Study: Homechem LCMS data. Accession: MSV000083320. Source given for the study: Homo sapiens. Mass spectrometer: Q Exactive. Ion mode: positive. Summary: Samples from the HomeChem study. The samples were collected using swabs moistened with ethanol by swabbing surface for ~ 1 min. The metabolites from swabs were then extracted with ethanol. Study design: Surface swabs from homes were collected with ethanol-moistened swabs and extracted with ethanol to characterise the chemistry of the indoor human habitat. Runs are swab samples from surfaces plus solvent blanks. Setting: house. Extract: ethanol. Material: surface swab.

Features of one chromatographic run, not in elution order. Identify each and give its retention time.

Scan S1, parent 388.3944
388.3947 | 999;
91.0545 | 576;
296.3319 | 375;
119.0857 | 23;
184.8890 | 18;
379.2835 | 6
[M]+ of C27H50N: N-Benzyldimethylstearyl ammonium, CCCCCCCCCCCCCCCCCC[N+](C)(C)Cc1ccccc1, or an isomer much like it. Likely class: Benzene and substituted derivatives. Confidence 0.96. RT = 9.7 min.
Chance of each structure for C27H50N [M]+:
N-Benzyldimethylstearyl ammonium, CCCCCCCCCCCCCCCCCC[N+](C)(C)Cc1ccccc1: 0.48
other: 0.52
Peak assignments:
91.0545: C7H7+
119.0857: C9H11+
296.3319: C20H42N+
388.3947: C27H50N+ (precursor)

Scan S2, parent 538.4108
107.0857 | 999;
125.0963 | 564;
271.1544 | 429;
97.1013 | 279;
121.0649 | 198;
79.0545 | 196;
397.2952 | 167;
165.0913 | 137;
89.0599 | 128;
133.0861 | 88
Tentative composition C31H56NO6+. Confidence 0.51. RT = 8.0 min.
Peak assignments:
79.0545: C6H7+
97.1013: C7H13+
107.0857: C8H11+
121.0649: C8H9O+
125.0963: C8H13O+
165.0913: C10H13O2+
271.1544: C14H23O5+
397.2952: C23H41O5+

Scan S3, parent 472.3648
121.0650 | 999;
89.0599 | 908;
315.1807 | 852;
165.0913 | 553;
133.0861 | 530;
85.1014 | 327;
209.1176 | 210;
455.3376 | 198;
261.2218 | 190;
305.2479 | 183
Likely formula C26H46O6 ([M+NH4]+, ion C26H50NO6+). Likely class: Benzene and substituted derivatives. Confidence 0.98. RT = 6.8 min.
Chance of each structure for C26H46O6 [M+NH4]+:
CCCCCCCC(C)(C)c1ccc(OCCOCCOCCOCCOCCO)cc1 (in silico): 0.07
CCCCCCCCCCc1ccc(OCCOCCOCCOCCOCCO)cc1 (in silico): 0.06
other: 0.87
Peak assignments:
85.1014: C6H13+
121.0650: C8H9O+
165.0913: C10H13O2+
209.1176: C12H17O3+
315.1807: C16H27O6+
455.3376: C26H47O6+

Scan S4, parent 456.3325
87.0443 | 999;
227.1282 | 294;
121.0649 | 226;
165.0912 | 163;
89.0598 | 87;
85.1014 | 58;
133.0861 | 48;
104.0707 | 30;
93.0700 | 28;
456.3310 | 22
Precursor ion composition C25H46NO6+; no structure assigned. RT = 7.0 min.
Peak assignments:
85.1014: C6H13+
87.0443: C4H7O2+
121.0649: C8H9O+
165.0912: C10H13O2+
227.1282: C12H19O4+
456.3310: C25H46NO6+ (precursor)

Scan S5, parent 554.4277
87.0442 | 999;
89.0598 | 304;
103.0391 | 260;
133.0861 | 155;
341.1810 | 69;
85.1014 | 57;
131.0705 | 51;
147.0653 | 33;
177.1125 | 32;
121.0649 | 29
Likely formula C28H56O9 ([M+NH4]+, ion C28H60NO9+). Likely class: Carboxylic acids and derivatives. Confidence 0.96. RT = 7.1 min.
Chance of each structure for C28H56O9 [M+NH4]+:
CCCCCCCCCCCCOCCOCCOCCOCCOCCOCCOCCOC(C)=O: 0.51
other: 0.49
Peak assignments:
85.1014: C6H13+
87.0442: C4H7O2+
89.0598: C4H9O2+
103.0391: C4H7O3+
131.0705: C6H11O3+
133.0861: C6H13O3+
341.1810: C14H29O9+

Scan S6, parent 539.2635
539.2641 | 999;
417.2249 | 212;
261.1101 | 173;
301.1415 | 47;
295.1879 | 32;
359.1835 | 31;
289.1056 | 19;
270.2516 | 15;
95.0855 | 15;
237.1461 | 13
Likely formula C29H40O8 ([M+Na]+, ion C29H40NaO8+). Confidence 0.95. RT = 7.2 min.
Peak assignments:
95.0855: C7H11+
237.1461: C12H22NaO3+
261.1101: C13H18NaO4+
289.1056: C14H18NaO5+
295.1879: C15H28NaO4+
301.1415: C16H22NaO4+
359.1835: C19H28NaO5+
417.2249: C22H34NaO6+
539.2641: C29H40NaO8+ (precursor)

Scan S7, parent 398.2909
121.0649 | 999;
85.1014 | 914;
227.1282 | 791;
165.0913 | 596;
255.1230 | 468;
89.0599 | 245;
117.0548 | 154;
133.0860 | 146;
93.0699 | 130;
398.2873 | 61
Composition C22H40NO5+; not identified further. Confidence 1.00. RT = 7.0 min.
Peak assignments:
85.1014: C6H13+
93.0699: C7H9+
117.0548: C5H9O3+
121.0649: C8H9O+
165.0913: C10H13O2+
227.1282: C12H19O4+
255.1230: C13H19O5+
398.2873: C22H40NO5+ (precursor)

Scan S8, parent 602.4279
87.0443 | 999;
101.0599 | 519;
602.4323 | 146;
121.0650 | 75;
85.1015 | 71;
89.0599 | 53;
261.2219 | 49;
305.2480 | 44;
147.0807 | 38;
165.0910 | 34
Likely formula C32H56O9 ([M+NH4]+, ion C32H60NO9+). Likely class: Phenol ethers. Confidence 0.96. RT = 7.2 min.
Peak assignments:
85.1015: C6H13+
87.0443: C4H7O2+
101.0599: C5H9O2+
121.0650: C8H9O+
261.2219: C18H29O+
305.2480: C20H33O2+
602.4323: C32H60NO9+ (precursor)

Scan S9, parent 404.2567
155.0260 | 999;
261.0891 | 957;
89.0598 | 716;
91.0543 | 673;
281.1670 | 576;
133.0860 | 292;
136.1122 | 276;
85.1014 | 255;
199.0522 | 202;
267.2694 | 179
Composition C21H39ClNO4+; not identified further. Confidence 0.97. RT = 6.7 min.
Peak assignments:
85.1014: C6H13+
91.0543: C7H7+
155.0260: C8H8ClO+
199.0522: C10H12ClO2+
261.0891: C12H18ClO4+
267.2694: C18H35O+
